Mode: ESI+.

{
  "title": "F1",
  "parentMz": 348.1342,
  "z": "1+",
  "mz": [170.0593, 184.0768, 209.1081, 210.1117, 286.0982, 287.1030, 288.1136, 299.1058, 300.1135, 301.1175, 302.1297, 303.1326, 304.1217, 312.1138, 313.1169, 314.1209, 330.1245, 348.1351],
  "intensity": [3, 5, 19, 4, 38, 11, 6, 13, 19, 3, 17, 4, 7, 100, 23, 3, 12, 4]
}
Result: Likely formula C20H17N3O3 ([M+H]+, ion C20H18N3O3+). Estimated probability 0.97. Eluted at 13.1 min.
Annotated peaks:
  348.1351: C20H18N3O3+ (precursor)
  330.1245: C20H16N3O2+ (loss of H2O)
  312.1138: C20H14N3O+ (loss of 2 H2O)
  302.1297: C19H16N3O+ (loss of CH2O2)
  300.1135: C19H14N3O+ (loss of CH4O2)
  299.1058: C19H13N3O+•
  288.1136: C18H14N3O+ (loss of C2H4O2)
  286.0982: C18H12N3O+ (loss of C2H6O2)
  209.1081: C14H13N2+
  184.0768: C12H10NO+

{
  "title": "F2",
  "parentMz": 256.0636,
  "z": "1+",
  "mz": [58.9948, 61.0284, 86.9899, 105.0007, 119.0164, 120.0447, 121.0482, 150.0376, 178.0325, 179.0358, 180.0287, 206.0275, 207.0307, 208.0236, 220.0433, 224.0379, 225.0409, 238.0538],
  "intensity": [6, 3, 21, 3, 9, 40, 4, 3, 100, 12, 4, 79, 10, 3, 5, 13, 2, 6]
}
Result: Likely formula C11H13NO4S ([M+H]+, ion C11H14NO4S+). Estimated probability 0.97. Eluted at 12.0 min.
Annotated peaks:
  238.0538: C11H12NO3S+ (loss of H2O)
  224.0379: C10H10NO3S+ (loss of CH4O)
  220.0433: C11H10NO2S+ (loss of 2 H2O)
  206.0275: C10H8NO2S+ (loss of CH6O2)
  180.0287: C8H6NO4+ (loss of C3H8S)
  178.0325: C9H8NOS+ (loss of C2H6O3)
  120.0447: C7H6NO+
  119.0164: C4H7O2S+
  86.9899: C3H3OS+
  58.9948: C2H3S+

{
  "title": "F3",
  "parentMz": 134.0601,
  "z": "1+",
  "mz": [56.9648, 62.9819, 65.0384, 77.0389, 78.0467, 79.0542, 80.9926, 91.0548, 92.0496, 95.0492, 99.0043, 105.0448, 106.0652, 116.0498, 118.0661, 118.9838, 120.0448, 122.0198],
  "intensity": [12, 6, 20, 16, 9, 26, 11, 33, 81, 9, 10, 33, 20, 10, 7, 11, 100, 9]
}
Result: Composition C8H8NO+; not identified further. Estimated probability 1.00. Eluted at 13.2 min.
Annotated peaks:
  120.0448: C7H6NO+ (loss of CH2)
  116.0498: C8H6N+ (loss of H2O)
  106.0652: C7H8N+ (loss of CO)
  95.0492: C6H7O+ (loss of C2HN)
  92.0496: C6H6N+ (loss of C2H2O)
  91.0548: C7H7+ (loss of HNCO)
  79.0542: C6H7+ (loss of C2HNO)
  77.0389: C6H5+ (loss of C2H3NO)
  65.0384: C5H5+ (loss of C3H3NO)

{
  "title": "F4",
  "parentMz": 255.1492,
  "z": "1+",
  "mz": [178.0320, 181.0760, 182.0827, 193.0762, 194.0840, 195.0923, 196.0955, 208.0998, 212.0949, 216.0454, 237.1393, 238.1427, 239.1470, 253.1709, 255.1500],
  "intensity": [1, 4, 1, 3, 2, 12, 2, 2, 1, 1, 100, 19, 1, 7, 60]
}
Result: Likely formula C16H18N2O ([M+H]+, ion C16H19N2O+). Estimated probability 0.96. Eluted at 12.7 min.
Annotated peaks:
  255.1500: C16H19N2O+ (precursor)
  237.1393: C16H17N2+ (loss of H2O)
  195.0923: C13H11N2+ (loss of C3H8O)

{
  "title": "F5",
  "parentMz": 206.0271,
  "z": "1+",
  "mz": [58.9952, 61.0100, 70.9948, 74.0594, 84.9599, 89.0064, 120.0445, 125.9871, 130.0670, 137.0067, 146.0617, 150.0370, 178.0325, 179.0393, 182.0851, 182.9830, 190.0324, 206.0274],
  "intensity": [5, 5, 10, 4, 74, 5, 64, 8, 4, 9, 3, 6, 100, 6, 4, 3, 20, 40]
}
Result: Composition C10H8NO2S+; not identified further. Possibly formed in the source. Estimated probability 0.98. Eluted at 12.0 min.
Annotated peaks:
  206.0274: C10H8NO2S+ (precursor)
  178.0325: C9H8NOS+ (loss of CO)
  150.0370: C8H8NS+ (loss of C2O2)
  137.0067: C7H5OS+ (loss of C3H3NO)
  120.0445: C7H6NO+ (loss of C3H2OS)
  70.9948: C3H3S+
  58.9952: C2H3S+

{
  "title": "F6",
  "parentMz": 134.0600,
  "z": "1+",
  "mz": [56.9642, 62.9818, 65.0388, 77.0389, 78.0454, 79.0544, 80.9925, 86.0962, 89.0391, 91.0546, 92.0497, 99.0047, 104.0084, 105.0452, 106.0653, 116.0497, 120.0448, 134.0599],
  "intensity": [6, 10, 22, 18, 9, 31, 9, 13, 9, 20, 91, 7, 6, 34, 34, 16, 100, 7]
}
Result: Composition C8H8NO+; not identified further. Estimated probability 1.00. Eluted at 13.2 min.
Annotated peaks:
  134.0599: C8H8NO+ (precursor)
  120.0448: C7H6NO+ (loss of CH2)
  116.0497: C8H6N+ (loss of H2O)
  106.0653: C7H8N+ (loss of CO)
  92.0497: C6H6N+ (loss of C2H2O)
  91.0546: C7H7+ (loss of HNCO)
  89.0391: C7H5+ (loss of CH3NO)
  79.0544: C6H7+ (loss of C2HNO)
  77.0389: C6H5+ (loss of C2H3NO)
  65.0388: C5H5+ (loss of C3H3NO)

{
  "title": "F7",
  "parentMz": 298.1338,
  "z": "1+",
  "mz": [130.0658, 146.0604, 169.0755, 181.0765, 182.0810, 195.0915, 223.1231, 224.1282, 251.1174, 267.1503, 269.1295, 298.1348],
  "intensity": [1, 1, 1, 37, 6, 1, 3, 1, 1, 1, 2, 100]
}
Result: Likely formula C20H15N3 ([M+H]+, ion C20H16N3+). Estimated probability 0.91. Eluted at 12.4 min.
Annotated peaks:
  298.1348: C20H16N3+ (precursor)
  181.0765: C12H9N2+
Ranked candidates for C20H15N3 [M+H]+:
  1-(1H-indol-3-ylmethyl)-9H-pyrido[3,4-b]indole, c1ccc2c(Cc3nccc4c3[nH]c3ccccc34)c[nH]c2c1: 0.39
  3-[5-(1H-indol-3-yl)-1H-pyrrol-2-yl]-1H-indole, c1ccc2c(-c3ccc(-c4c[nH]c5ccccc45)[nH]3)c[nH]c2c1: 0.03
  something else: 0.58

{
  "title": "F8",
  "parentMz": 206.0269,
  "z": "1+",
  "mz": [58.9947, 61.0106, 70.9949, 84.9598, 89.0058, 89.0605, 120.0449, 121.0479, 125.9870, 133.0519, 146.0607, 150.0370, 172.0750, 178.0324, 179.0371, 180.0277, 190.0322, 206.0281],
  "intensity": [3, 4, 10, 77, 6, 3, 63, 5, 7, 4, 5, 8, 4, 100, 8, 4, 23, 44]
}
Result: Composition C10H8NO2S+; not identified further. Possibly formed in the source. Estimated probability 0.98. Eluted at 12.0 min.
Annotated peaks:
  206.0281: C10H8NO2S+ (precursor)
  178.0324: C9H8NOS+ (loss of CO)
  150.0370: C8H8NS+ (loss of C2O2)
  146.0607: C9H8NO+ (loss of COS)
  120.0449: C7H6NO+ (loss of C3H2OS)
  70.9949: C3H3S+

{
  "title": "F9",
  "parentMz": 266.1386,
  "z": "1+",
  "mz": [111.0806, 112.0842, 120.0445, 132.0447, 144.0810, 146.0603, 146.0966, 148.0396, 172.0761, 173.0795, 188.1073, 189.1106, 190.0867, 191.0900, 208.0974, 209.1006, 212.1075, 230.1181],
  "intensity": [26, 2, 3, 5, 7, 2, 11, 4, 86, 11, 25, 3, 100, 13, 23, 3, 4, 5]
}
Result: Composition C14H20NO4+; not identified further. Likely class: Benzene and substituted derivatives. Estimated probability 1.00. Eluted at 13.4 min.
Annotated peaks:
  230.1181: C14H16NO2+ (loss of 2 H2O)
  212.1075: C14H14NO+ (loss of 3 H2O)
  208.0974: C11H14NO3+ (loss of C3H6O)
  190.0867: C11H12NO2+ (loss of C3H8O2)
  188.1073: C12H14NO+ (loss of C2H6O3)
  172.0761: C11H10NO+ (loss of C3H10O3)
  146.0966: C10H12N+
  144.0810: C10H10N+
  132.0447: C8H6NO+
  111.0806: C7H11O+

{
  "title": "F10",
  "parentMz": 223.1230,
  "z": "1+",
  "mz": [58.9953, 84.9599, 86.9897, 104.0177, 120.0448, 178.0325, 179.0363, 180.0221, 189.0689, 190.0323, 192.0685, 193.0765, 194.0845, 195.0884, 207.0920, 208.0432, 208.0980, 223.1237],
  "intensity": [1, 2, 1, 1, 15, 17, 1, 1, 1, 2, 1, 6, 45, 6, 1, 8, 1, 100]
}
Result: Likely formula C15H14N2 ([M+H]+, ion C15H15N2+). Estimated probability 0.97. Eluted at 13.4 min.
Annotated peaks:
  223.1237: C15H15N2+ (precursor)
  194.0845: C13H10N2+•
  193.0765: C13H9N2+ (loss of C2H6)

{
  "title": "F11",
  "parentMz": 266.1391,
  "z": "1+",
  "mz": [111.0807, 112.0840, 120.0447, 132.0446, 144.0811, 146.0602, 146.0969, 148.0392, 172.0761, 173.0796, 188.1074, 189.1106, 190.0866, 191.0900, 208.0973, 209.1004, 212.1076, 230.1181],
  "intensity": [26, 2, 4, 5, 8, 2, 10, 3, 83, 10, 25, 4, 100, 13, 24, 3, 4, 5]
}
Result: Composition C14H20NO4+; not identified further. Likely class: Benzene and substituted derivatives. Estimated probability 1.00. Eluted at 13.5 min.
Annotated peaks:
  230.1181: C14H16NO2+ (loss of 2 H2O)
  212.1076: C14H14NO+ (loss of 3 H2O)
  208.0973: C11H14NO3+ (loss of C3H6O)
  190.0866: C11H12NO2+ (loss of C3H8O2)
  188.1074: C12H14NO+ (loss of C2H6O3)
  172.0761: C11H10NO+ (loss of C3H10O3)
  146.0969: C10H12N+
  144.0811: C10H10N+
  132.0446: C8H6NO+
  111.0807: C7H11O+

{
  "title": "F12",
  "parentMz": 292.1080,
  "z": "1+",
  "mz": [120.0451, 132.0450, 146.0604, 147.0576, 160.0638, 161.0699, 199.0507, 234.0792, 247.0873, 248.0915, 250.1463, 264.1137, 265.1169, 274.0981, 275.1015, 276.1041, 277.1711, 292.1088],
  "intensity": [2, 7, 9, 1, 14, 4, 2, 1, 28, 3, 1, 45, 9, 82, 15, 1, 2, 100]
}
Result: Likely formula C17H13N3O2 ([M+H]+, ion C17H14N3O2+). Likely class: Diazanaphthalenes. Estimated probability 0.96. Eluted at 12.4 min.
Annotated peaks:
  292.1088: C17H14N3O2+ (precursor)
  274.0981: C17H12N3O+ (loss of H2O)
  264.1137: C16H14N3O+ (loss of CO)
  247.0873: C16H11N2O+ (loss of CH3NO)
  160.0638: C9H8N2O+•
  146.0604: C9H8NO+
  132.0450: C8H6NO+
Ranked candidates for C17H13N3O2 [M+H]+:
  O=C1Nc2ccccc2C1Cc1nc2ccccc2c(=O)[nH]1 (in silico): 0.16
  O=c1c2ccccc2nc2n1C1Nc3ccccc3C1(O)C2: 0.05
  something else: 0.79

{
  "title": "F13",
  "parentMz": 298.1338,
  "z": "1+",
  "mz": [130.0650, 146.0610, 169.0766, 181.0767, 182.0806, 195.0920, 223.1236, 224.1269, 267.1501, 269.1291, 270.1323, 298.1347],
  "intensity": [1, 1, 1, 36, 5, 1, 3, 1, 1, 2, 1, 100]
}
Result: Likely formula C20H15N3 ([M+H]+, ion C20H16N3+). Estimated probability 0.91. Eluted at 12.4 min.
Annotated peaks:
  298.1347: C20H16N3+ (precursor)
  181.0767: C12H9N2+
Ranked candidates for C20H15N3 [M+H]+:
  1-(1H-indol-3-ylmethyl)-9H-pyrido[3,4-b]indole, c1ccc2c(Cc3nccc4c3[nH]c3ccccc34)c[nH]c2c1: 0.39
  3-[5-(1H-indol-3-yl)-1H-pyrrol-2-yl]-1H-indole, c1ccc2c(-c3ccc(-c4c[nH]c5ccccc45)[nH]3)c[nH]c2c1: 0.03
  something else: 0.58

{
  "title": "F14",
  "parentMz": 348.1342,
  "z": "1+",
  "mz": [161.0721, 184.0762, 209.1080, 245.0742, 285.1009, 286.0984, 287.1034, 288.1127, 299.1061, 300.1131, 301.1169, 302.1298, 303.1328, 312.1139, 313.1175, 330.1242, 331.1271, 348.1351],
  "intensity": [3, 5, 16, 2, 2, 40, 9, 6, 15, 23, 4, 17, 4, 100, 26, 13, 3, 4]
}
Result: Likely formula C20H17N3O3 ([M+H]+, ion C20H18N3O3+). Estimated probability 0.97. Eluted at 13.2 min.
Annotated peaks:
  348.1351: C20H18N3O3+ (precursor)
  330.1242: C20H16N3O2+ (loss of H2O)
  312.1139: C20H14N3O+ (loss of 2 H2O)
  302.1298: C19H16N3O+ (loss of CH2O2)
  300.1131: C19H14N3O+ (loss of CH4O2)
  299.1061: C19H13N3O+•
  288.1127: C18H14N3O+ (loss of C2H4O2)
  286.0984: C18H12N3O+ (loss of C2H6O2)
  209.1080: C14H13N2+
  184.0762: C12H10NO+

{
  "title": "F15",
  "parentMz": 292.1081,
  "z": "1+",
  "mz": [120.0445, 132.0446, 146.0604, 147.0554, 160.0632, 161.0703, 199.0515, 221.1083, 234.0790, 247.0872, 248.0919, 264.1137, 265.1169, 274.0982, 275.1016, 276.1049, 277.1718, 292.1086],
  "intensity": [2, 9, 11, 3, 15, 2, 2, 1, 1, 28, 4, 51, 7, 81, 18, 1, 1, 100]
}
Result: Likely formula C17H13N3O2 ([M+H]+, ion C17H14N3O2+). Likely class: Diazanaphthalenes. Estimated probability 0.95. Eluted at 12.4 min.
Annotated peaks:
  292.1086: C17H14N3O2+ (precursor)
  274.0982: C17H12N3O+ (loss of H2O)
  264.1137: C16H14N3O+ (loss of CO)
  247.0872: C16H11N2O+ (loss of CH3NO)
  160.0632: C9H8N2O+•
  146.0604: C9H8NO+
  132.0446: C8H6NO+
Ranked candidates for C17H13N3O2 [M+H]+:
  O=C1Nc2ccccc2C1Cc1nc2ccccc2c(=O)[nH]1 (in silico): 0.16
  O=c1c2ccccc2nc2n1C1Nc3ccccc3C1(O)C2: 0.05
  something else: 0.79

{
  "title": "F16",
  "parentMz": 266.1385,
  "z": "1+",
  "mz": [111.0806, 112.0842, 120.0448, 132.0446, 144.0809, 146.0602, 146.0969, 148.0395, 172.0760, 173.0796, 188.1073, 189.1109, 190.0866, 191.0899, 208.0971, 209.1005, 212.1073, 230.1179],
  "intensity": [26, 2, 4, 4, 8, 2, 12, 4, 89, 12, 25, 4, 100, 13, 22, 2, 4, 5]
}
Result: Composition C14H20NO4+; not identified further. Likely class: Benzene and substituted derivatives. Estimated probability 1.00. Eluted at 13.5 min.
Annotated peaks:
  230.1179: C14H16NO2+ (loss of 2 H2O)
  212.1073: C14H14NO+ (loss of 3 H2O)
  208.0971: C11H14NO3+ (loss of C3H6O)
  190.0866: C11H12NO2+ (loss of C3H8O2)
  188.1073: C12H14NO+ (loss of C2H6O3)
  172.0760: C11H10NO+ (loss of C3H10O3)
  146.0969: C10H12N+
  144.0809: C10H10N+
  132.0446: C8H6NO+
  111.0806: C7H11O+

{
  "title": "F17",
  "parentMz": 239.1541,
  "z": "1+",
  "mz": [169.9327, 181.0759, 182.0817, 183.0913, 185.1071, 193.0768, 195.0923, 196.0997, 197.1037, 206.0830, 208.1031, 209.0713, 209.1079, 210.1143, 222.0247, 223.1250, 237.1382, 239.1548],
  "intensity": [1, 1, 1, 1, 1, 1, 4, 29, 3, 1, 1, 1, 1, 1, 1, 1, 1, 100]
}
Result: Composition C16H19N2+; not identified further. Estimated probability 1.00. Eluted at 13.6 min.
Annotated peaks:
  239.1548: C16H19N2+ (precursor)
  209.1079: C14H13N2+ (loss of C2H6)
  196.0997: C13H12N2+•
  195.0923: C13H11N2+ (loss of C3H8)
  183.0913: C12H11N2+ (loss of C4H8)

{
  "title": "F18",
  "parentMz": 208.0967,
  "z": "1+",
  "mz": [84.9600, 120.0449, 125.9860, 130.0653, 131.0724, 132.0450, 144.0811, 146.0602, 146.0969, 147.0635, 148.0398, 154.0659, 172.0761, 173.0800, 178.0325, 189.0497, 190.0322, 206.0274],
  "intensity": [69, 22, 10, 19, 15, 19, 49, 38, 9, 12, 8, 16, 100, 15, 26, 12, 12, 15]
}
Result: Likely formula C11H13NO3 ([M+H]+, ion C11H14NO3+). Estimated probability 0.96. Eluted at 13.4 min.
Annotated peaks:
  172.0761: C11H10NO+ (loss of 2 H2O)
  154.0659: C11H8N+ (loss of 3 H2O)
  148.0398: C8H6NO2+ (loss of C3H8O)
  146.0969: C10H12N+ (loss of CH2O3)
  146.0602: C9H8NO+ (loss of C2H6O2)
  144.0811: C10H10N+ (loss of CH2O2 + H2O)
  132.0450: C8H6NO+ (loss of C3H8O2)
  131.0724: C9H9N+•
  130.0653: C9H8N+ (loss of C2H6O3)
  120.0449: C7H6NO+ (loss of C4H8O2)
Ranked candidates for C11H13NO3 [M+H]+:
  2-(1-methyl-2-oxopropylamino)-benzoic acid, CC(=O)C(C)Nc1ccccc1C(=O)O: 0.10
  something else: 0.90

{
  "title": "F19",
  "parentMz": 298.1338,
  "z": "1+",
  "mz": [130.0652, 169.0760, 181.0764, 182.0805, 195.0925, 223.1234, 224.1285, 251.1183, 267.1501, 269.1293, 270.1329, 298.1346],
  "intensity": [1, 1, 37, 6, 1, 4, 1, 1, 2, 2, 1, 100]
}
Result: Likely formula C20H15N3 ([M+H]+, ion C20H16N3+). Estimated probability 0.91. Eluted at 12.4 min.
Annotated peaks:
  298.1346: C20H16N3+ (precursor)
  181.0764: C12H9N2+
Ranked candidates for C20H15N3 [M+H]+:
  1-(1H-indol-3-ylmethyl)-9H-pyrido[3,4-b]indole, c1ccc2c(Cc3nccc4c3[nH]c3ccccc34)c[nH]c2c1: 0.39
  3-[5-(1H-indol-3-yl)-1H-pyrrol-2-yl]-1H-indole, c1ccc2c(-c3ccc(-c4c[nH]c5ccccc45)[nH]3)c[nH]c2c1: 0.03
  something else: 0.58

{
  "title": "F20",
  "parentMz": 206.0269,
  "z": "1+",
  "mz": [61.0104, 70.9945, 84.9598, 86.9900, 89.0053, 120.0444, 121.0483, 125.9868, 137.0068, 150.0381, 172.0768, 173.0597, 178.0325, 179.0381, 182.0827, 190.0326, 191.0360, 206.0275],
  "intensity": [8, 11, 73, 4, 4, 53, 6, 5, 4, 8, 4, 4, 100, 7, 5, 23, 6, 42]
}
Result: Composition C10H8NO2S+; not identified further. Possibly formed in the source. Estimated probability 0.98. Eluted at 12.1 min.
Annotated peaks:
  206.0275: C10H8NO2S+ (precursor)
  178.0325: C9H8NOS+ (loss of CO)
  150.0381: C8H8NS+ (loss of C2O2)
  120.0444: C7H6NO+ (loss of C3H2OS)
  70.9945: C3H3S+

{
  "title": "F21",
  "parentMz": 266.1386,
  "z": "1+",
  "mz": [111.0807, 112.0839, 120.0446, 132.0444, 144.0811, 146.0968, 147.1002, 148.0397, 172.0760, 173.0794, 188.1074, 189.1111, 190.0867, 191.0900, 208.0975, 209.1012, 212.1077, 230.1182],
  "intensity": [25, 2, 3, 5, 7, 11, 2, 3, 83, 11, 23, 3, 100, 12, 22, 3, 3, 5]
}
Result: Composition C14H20NO4+; not identified further. Likely class: Benzene and substituted derivatives. Estimated probability 1.00. Eluted at 13.5 min.
Annotated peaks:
  230.1182: C14H16NO2+ (loss of 2 H2O)
  208.0975: C11H14NO3+ (loss of C3H6O)
  190.0867: C11H12NO2+ (loss of C3H8O2)
  188.1074: C12H14NO+ (loss of C2H6O3)
  172.0760: C11H10NO+ (loss of C3H10O3)
  146.0968: C10H12N+
  144.0811: C10H10N+
  132.0444: C8H6NO+
  111.0807: C7H11O+

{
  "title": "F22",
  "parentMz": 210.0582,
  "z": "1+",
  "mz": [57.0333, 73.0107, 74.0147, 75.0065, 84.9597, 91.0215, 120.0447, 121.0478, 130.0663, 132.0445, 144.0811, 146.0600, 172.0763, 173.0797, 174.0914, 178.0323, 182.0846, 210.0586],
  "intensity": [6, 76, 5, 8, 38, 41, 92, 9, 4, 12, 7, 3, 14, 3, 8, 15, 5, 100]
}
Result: Likely formula C10H11NO2S ([M+H]+, ion C10H12NO2S+). Likely class: Phenols. Estimated probability 0.91. Eluted at 13.5 min.
Annotated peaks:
  210.0586: C10H12NO2S+ (precursor)
  178.0323: C9H8NOS+ (loss of CH4O)
  144.0811: C10H10N+ (loss of H2O2S)
  132.0445: C8H6NO+ (loss of C2H6OS)
  130.0663: C9H8N+ (loss of CH4O2S)
  120.0447: C7H6NO+ (loss of C3H6OS)
  91.0215: C3H7OS+
  73.0107: C3H5S+
  57.0333: C3H5O+
Ranked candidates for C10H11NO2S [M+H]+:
  Aerugine, OCC1CSC(c2ccccc2O)=N1: 0.41
  something else: 0.59

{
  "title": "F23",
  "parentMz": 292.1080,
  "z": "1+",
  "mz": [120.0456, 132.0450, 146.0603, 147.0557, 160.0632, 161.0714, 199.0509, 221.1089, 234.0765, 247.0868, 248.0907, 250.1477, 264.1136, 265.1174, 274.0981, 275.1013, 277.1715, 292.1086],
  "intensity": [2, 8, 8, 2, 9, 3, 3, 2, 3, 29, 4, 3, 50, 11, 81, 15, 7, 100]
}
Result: Likely formula C17H13N3O2 ([M+H]+, ion C17H14N3O2+). Likely class: Diazanaphthalenes. Estimated probability 0.94. Eluted at 12.3 min.
Annotated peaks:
  292.1086: C17H14N3O2+ (precursor)
  274.0981: C17H12N3O+ (loss of H2O)
  264.1136: C16H14N3O+ (loss of CO)
  247.0868: C16H11N2O+ (loss of CH3NO)
  160.0632: C9H8N2O+•
  146.0603: C9H8NO+
  132.0450: C8H6NO+
Ranked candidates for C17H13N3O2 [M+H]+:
  O=C1Nc2ccccc2C1Cc1nc2ccccc2c(=O)[nH]1 (in silico): 0.16
  O=c1c2ccccc2nc2n1C1Nc3ccccc3C1(O)C2: 0.05
  something else: 0.79

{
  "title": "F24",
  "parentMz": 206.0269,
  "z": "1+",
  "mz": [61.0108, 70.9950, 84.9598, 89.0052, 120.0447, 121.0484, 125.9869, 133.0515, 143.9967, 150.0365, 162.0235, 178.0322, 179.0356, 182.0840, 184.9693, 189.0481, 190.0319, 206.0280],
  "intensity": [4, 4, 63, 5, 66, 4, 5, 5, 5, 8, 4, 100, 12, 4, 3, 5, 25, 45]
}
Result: Composition C10H8NO2S+; not identified further. Possibly formed in the source. Estimated probability 0.98. Eluted at 12.0 min.
Annotated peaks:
  206.0280: C10H8NO2S+ (precursor)
  178.0322: C9H8NOS+ (loss of CO)
  150.0365: C8H8NS+ (loss of C2O2)
  120.0447: C7H6NO+ (loss of C3H2OS)

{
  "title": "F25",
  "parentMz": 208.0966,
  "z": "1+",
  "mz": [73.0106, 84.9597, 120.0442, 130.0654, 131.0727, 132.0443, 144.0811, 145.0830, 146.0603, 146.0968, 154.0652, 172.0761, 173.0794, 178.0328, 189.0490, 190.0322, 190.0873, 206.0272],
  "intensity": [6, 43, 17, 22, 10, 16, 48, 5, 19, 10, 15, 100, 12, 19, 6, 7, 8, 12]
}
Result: Likely formula C11H13NO3 ([M+H]+, ion C11H14NO3+). Estimated probability 0.96. Eluted at 13.4 min.
Annotated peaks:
  190.0873: C11H12NO2+ (loss of H2O)
  172.0761: C11H10NO+ (loss of 2 H2O)
  154.0652: C11H8N+ (loss of 3 H2O)
  146.0968: C10H12N+ (loss of CH2O3)
  146.0603: C9H8NO+ (loss of C2H6O2)
  144.0811: C10H10N+ (loss of CH2O2 + H2O)
  132.0443: C8H6NO+ (loss of C3H8O2)
  130.0654: C9H8N+ (loss of C2H6O3)
  120.0442: C7H6NO+ (loss of C4H8O2)
Ranked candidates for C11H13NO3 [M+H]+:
  2-(1-methyl-2-oxopropylamino)-benzoic acid, CC(=O)C(C)Nc1ccccc1C(=O)O: 0.10
  something else: 0.90

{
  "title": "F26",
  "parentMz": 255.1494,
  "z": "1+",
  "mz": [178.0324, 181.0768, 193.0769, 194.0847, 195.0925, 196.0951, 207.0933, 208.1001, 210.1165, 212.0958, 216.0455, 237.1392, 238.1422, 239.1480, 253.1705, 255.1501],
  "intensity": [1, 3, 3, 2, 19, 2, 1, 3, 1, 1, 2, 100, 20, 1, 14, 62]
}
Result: Likely formula C16H18N2O ([M+H]+, ion C16H19N2O+). Estimated probability 0.95. Eluted at 12.7 min.
Annotated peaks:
  255.1501: C16H19N2O+ (precursor)
  237.1392: C16H17N2+ (loss of H2O)
  195.0925: C13H11N2+ (loss of C3H8O)

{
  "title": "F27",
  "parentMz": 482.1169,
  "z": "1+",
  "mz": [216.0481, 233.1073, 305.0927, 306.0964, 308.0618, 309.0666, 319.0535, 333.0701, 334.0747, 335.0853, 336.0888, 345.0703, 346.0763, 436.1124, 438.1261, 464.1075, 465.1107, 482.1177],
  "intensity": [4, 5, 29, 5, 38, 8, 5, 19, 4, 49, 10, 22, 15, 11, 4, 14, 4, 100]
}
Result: Likely formula C27H19N3O4S ([M+H]+, ion C27H20N3O4S+). Estimated probability 0.94. Eluted at 12.8 min.
Annotated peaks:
  482.1177: C27H20N3O4S+ (precursor)
  464.1075: C27H18N3O3S+ (loss of H2O)
  438.1261: C26H20N3O2S+ (loss of CO2)
  436.1124: C26H18N3O2S+ (loss of CH2O2)
  346.0763: C20H14N2O2S+•
  345.0703: C20H13N2O2S+
  335.0853: C19H15N2O2S+
  333.0701: C19H13N2O2S+
  305.0927: C18H13N2O3+
  233.1073: C16H13N2+
  216.0481: C12H10NOS+

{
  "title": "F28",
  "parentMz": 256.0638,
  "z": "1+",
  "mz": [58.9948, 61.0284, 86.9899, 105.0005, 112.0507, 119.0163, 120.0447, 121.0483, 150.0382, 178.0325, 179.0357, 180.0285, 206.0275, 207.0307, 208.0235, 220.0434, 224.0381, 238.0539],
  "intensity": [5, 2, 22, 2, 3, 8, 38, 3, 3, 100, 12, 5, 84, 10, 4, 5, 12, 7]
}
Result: Likely formula C11H13NO4S ([M+H]+, ion C11H14NO4S+). Estimated probability 0.97. Eluted at 12.0 min.
Annotated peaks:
  238.0539: C11H12NO3S+ (loss of H2O)
  224.0381: C10H10NO3S+ (loss of CH4O)
  220.0434: C11H10NO2S+ (loss of 2 H2O)
  206.0275: C10H8NO2S+ (loss of CH6O2)
  180.0285: C8H6NO4+ (loss of C3H8S)
  178.0325: C9H8NOS+ (loss of C2H6O3)
  120.0447: C7H6NO+
  119.0163: C4H7O2S+
  86.9899: C3H3OS+
  58.9948: C2H3S+

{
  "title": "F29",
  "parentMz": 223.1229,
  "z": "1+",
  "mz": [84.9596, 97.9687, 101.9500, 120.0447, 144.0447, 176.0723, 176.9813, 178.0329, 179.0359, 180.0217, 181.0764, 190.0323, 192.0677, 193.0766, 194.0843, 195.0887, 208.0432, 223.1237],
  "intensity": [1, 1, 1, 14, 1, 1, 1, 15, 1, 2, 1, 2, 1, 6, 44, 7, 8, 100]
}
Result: Likely formula C15H14N2 ([M+H]+, ion C15H15N2+). Estimated probability 0.97. Eluted at 13.3 min.
Annotated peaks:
  223.1237: C15H15N2+ (precursor)
  194.0843: C13H10N2+•
  193.0766: C13H9N2+ (loss of C2H6)

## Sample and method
Organism: Pseudomonas protegens
Instrument: maXis
Preparation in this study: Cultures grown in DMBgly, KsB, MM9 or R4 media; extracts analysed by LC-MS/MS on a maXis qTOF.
Run details: medium: DMBgly; strain: Pf5
Project: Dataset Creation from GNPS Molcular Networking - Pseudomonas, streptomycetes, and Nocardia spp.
